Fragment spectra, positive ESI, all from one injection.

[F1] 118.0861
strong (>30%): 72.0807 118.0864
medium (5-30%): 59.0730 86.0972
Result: Ion formula C5H12NO2+; adduct and structure open. It comes off at 229 s. Energy setting: 50.
Peak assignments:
- 72.0807 C4H10N+ (loss of CH2O2)
- 118.0864 C5H12NO2+ precursor

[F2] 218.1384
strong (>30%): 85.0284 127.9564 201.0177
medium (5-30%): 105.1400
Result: Ion formula C10H20NO4+; adduct and structure open. It comes off at 230 s. Energy setting: 50.
Peak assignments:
- 85.0284 C4H5O2+ (loss of C6H15NO2)

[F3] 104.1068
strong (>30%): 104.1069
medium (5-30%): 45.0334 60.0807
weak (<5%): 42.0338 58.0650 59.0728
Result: Ion formula C5H14NO+; adduct and structure open. Class: Organonitrogen compounds. It comes off at 230 s. Energy setting: 50.
Peak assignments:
- 42.0338 C2H4N+ (loss of C3H10O)
- 45.0334 C2H5O+ (loss of C3H9N)
- 58.0650 C3H8N+ (loss of C2H6O)
- 60.0807 C3H10N+ (loss of C2H4O)
- 104.1069 C5H14NO+ precursor

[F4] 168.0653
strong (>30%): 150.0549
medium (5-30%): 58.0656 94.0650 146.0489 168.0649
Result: Ion C8H10NO3+, likely [M+H]+ of C8H9NO3; structure open. It comes off at 230 s. Energy setting: 50.
Peak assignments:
- 94.0650 C6H8N+ (loss of C2H2O3)
- 150.0549 C8H8NO2+ (loss of H2O)
- 168.0649 C8H10NO3+ precursor
Possible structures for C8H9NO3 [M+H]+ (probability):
- 2-Amino-3-methoxybenzoic acid, COc1cccc(C(=O)O)c1N 0.37
- none of these 0.63

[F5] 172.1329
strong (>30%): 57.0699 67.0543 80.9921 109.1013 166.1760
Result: Ion formula C9H18NO2+; adduct and structure open. It comes off at 230 s. Energy setting: 50.
Peak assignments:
- 57.0699 C4H9+ (loss of C5H9NO2)
- 67.0543 C5H7+ (loss of C4H11NO2)
- 109.1013 C8H13+ (loss of CH5NO2)

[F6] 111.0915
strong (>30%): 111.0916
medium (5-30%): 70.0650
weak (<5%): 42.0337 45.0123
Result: Ion formula C6H11N2+; adduct and structure open. It comes off at 230 s. Energy setting: 50.
Peak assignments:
- 42.0337 C2H4N+ (loss of C4H7N)
- 70.0650 C4H8N+ (loss of C2H3N)
- 111.0916 C6H11N2+ precursor

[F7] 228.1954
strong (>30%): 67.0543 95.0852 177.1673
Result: Ion formula C13H26NO2+; adduct and structure open. It comes off at 230 s. Energy setting: 50.
Peak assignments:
- 67.0543 C5H7+ (loss of C8H19NO2)
- 95.0852 C7H11+ (loss of C6H15NO2)

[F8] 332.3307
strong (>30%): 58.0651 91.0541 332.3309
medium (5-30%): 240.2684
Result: Benzyl-dimethyl-tetradecylammonium, CCCCCCCCCCCCCC[N+](C)(C)Cc1ccccc1 or a close isomer (C23H42N, [M]+). Class: Benzene and substituted derivatives. It comes off at 233 s. Energy setting: 50.
Peak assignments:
- 58.0651 C3H8N+
- 91.0541 C7H7+
- 240.2684 C16H34N+ (loss of C7H8)
- 332.3309 C23H42N+ precursor
Possible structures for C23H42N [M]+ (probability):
- Benzyl-dimethyl-tetradecylammonium, CCCCCCCCCCCCCC[N+](C)(C)Cc1ccccc1 0.97
- none of these 0.03

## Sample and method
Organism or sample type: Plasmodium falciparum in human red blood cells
MS platform: Thermo Orbitrap Exploris 240
Strain: PfD7-GFP
Health: infected
Dose: 41 µM
Time: 8 h
Material: red blood cells
This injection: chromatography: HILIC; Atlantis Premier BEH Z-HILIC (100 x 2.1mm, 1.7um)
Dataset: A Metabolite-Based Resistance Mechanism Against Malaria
